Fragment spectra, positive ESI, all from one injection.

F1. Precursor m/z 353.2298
89.0591|7
109.1005|42 = C8H13+
121.0640|7 = C8H9O+
127.1109|100 = C8H15O+
133.0850|6
161.0950|2
165.0899|4
173.0950|3
187.1104|5 = C13H15O+
203.1419|2
227.1254|3
229.1573|6
273.1830|3
335.2194|15 = C20H31O4+ loss of H2O
Result: Composition C20H33O5+; not identified further. Estimated probability 1.00. RT = 8.2 min

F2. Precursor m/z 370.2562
89.0591|6
109.1005|33 = C8H13+
121.0640|5 = C8H9O+
127.1108|100 = C8H15O+
133.0850|5
165.0899|3
187.1104|3
203.1416|2
227.1262|5 = C12H19O4+
229.1572|6
273.1832|4
335.2194|34 = C20H31O4+ loss of H2O + NH3
353.2299|6 = C20H33O5+ loss of NH3
Result: Composition C20H36NO5+; not identified further. Estimated probability 1.00. RT = 8.2 min

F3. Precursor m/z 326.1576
83.0853|2
109.1006|3
115.0748|3
121.0639|3
127.1107|5 = C8H15O+
129.0689|5 = C10H9+
139.1107|2
143.0696|6 = C7H11O3+
143.0847|17 = C11H11+
147.0795|2
157.1215|6 = C9H17O2+
171.0792|20 = C12H11O+
173.0951|4 = C12H13O+
199.0736|6 = C13H11O2+
207.1003|100 = C12H15O3+
217.0846|20 = C13H13O3+
229.0959|2
231.1001|74 = C14H15O3+ loss of C2H9NO3
238.1504|2
239.0584|2
259.0948|10 = C15H15O4+ loss of CH9NO2
277.1057|14 = C15H17O5+ loss of CH7NO
285.1424|2
291.1208|25 = C16H19O5+ loss of H2O + NH3
291.1565|6
291.1927|4
308.2212|3
309.1320|7 = C16H21O6+ loss of NH3
Result: Ion C16H24NO6+, likely [M+NH4]+ of C16H20O6; structure open. Estimated probability 1.00. RT = 8.3 min

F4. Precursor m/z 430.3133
83.0851|28 = C6H11+
87.0436|24 = C4H7O2+
89.0592|100
119.0847|7 = C9H11+
121.0640|28 = C8H9O+
125.1317|18 = C9H17+
131.0696|7 = C6H11O3+
133.0639|11 = C9H9O+
133.0851|41
143.1422|7 = C9H19O+
147.0795|82 = C10H11O+
149.0954|11 = C10H13O+
161.0953|12 = C11H13O+
163.1108|11 = C11H15O+
165.0900|9 = C10H13O2+
173.0951|12 = C12H13O+
175.1107|9 = C12H15O+
177.1110|16
191.1054|35 = C12H15O2+
193.1213|9 = C12H17O2+
205.1208|7 = C13H17O2+
209.1161|12 = C12H17O3+
235.1314|9 = C14H19O3+
245.1884|17
271.1526|14 = C14H23O5+
289.2144|42
297.1679|38
395.2775|47 = C23H39O5+ loss of H2O + NH3
Result: Ion C23H44NO6+, likely [M+NH4]+ of C23H40O6; structure open. Estimated probability 0.99. RT = 8.2 min

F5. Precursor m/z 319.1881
93.0694|10 = C7H9+
95.0849|15 = C7H11+
109.1005|26 = C8H13+
119.0847|7 = C9H11+
121.1006|7 = C9H13+
135.0800|6 = C9H11O+
137.0953|20 = C9H13O+
145.0637|6 = C10H9O+
147.0794|7 = C10H11O+
149.0587|8 = C9H9O2+
149.0950|7 = C10H13O+
151.0741|6 = C9H11O2+
173.0587|8 = C11H9O2+
173.0947|11 = C12H13O+
181.1214|6 = C11H17O2+
189.1267|10 = C13H17O+
213.1260|10 = C15H17O+
231.1004|25 = C14H15O3+ loss of C5H12O
231.1362|10 = C15H19O2+ loss of C4H8O2
231.9940|9
235.0950|8 = C13H15O4+ loss of C6H12
250.0046|9
257.1519|100 = C17H21O2+ loss of C2H6O2
277.1781|25 = C17H25O3+ loss of C2H2O
287.1618|11 = C18H23O3+ loss of CH4O
301.1413|6
301.1782|9 = C19H25O3+ loss of H2O
319.1883|49 = C19H27O4+ (precursor)
Result: Composition C19H27O4+; not identified further. Estimated probability 1.00. RT = 8.2 min

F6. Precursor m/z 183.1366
81.0695|5 = C6H9+
95.0849|5 = C7H11+ loss of C4H8O2
99.0798|100 = C6H11O+ loss of C5H8O
109.1004|13 = C8H13+ loss of C3H6O2
113.9629|14
118.9665|2
123.0796|2
131.9733|8
137.1315|3
141.9577|2
159.9682|4
183.1366|8 = C11H19O2+ (precursor)
Result: Composition C11H19O2+; not identified further. Estimated probability 0.99. RT = 8.3 min

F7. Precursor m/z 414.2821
89.0592|10
109.1005|35 = C8H13+
121.0640|6 = C8H9O+
127.1109|100 = C8H15O+
133.0851|5
165.0901|4
173.0950|2
187.1106|2
229.1576|6
271.1527|6 = C14H23O5+
273.1833|5
291.1936|5
335.2191|2
379.2457|19 = C22H35O5+ loss of H2O + NH3
397.2557|8 = C22H37O6+ loss of NH3
Result: Ion C22H40NO6+, likely [M+NH4]+ of C22H36O6; structure open. Estimated probability 0.99. RT = 8.3 min

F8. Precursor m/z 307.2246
89.0592|15
91.0536|6 = C7H7+
93.0692|3
105.0692|3
107.0484|9 = C7H7O+
107.0850|2
119.0486|3
119.0848|8 = C9H11+
121.0640|93 = C8H9O+
133.0639|4 = C9H9O+
133.1002|3
135.0795|24 = C9H11O+
147.0794|41 = C10H11O+
149.0953|3
161.0951|15 = C11H13O+
163.1109|3
165.0901|3
191.1052|7 = C12H15O2+
205.1210|2
209.1159|100 = C12H17O3+ loss of C7H14
215.1063|2
223.1315|41 = C13H19O3+ loss of C6H12
229.1208|3
245.1887|3
275.1256|2
289.1778|3
289.2237|2
307.2261|4 = C19H31O3+ (precursor)
Result: Composition C19H31O3+; not identified further. Estimated probability 1.00. RT = 8.3 min

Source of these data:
Source given for the study: environmental samples
Instrument: Q Exactive
Preparation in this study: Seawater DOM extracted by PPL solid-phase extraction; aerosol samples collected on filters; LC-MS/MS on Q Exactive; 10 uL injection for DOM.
Extract: PPL solid-phase extraction
Setting: BEAST 2018 mesocosm experiment
Bloom: 3
Material: seawater dissolved organic matter
Study: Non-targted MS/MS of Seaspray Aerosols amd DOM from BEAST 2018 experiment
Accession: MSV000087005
